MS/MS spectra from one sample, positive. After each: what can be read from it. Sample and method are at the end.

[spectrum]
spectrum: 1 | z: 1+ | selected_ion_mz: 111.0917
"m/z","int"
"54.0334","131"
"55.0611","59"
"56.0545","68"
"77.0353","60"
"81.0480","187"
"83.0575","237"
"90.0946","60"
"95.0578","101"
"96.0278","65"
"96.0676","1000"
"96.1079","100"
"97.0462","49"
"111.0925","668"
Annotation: Composition C6H11N2+; not identified further. Class: Azoles. Confidence 1.00. Retention 8.2 min.

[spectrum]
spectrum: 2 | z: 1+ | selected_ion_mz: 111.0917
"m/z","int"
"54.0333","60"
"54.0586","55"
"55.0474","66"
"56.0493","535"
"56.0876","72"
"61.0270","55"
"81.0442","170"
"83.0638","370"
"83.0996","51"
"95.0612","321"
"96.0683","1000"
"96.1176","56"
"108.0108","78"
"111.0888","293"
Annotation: Composition C6H11N2+; not identified further. Class: Azoles. Confidence 1.00. Retention 8.7 min.

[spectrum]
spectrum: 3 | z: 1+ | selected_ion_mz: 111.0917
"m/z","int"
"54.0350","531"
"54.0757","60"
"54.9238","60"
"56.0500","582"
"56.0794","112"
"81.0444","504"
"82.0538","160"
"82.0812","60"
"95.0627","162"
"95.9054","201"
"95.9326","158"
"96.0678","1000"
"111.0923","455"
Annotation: Composition C6H11N2+; not identified further. Class: Azoles. Confidence 1.00. Retention 9.0 min.

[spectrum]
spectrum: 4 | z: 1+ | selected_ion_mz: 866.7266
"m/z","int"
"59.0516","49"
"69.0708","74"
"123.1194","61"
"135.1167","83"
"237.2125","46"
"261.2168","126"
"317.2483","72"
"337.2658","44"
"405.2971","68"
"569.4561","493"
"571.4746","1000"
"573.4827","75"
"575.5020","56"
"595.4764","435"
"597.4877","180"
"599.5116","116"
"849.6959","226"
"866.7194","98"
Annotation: Lipid: TG 52:7 (C55H92O6, [M+NH4]+). Retention 9.0 min.

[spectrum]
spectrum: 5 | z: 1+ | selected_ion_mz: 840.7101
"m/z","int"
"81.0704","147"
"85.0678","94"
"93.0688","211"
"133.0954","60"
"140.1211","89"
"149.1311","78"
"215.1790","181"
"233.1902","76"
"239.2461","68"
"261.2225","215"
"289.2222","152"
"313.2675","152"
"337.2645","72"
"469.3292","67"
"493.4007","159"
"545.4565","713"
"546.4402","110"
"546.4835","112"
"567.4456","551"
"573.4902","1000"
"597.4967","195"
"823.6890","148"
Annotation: Peaks explained: 573.4902 C37H65O4+, 545.4565 C35H61O4+, 261.2225 C18H29O+, 215.1790 C16H23+. triacylglycerol; TG 50:6; C53H90O6; [M+NH4]+. Retention 9.1 min.

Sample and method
Organism or sample type: Arabidopsis thaliana
Method: Q-TOF positive MS/MS
Genotype: transgenic line 111 (introduced gene)
Project: Metabolomics Workbench ST000320 - GNPS - Single treatment gene impact on Arabidopsis metabolites
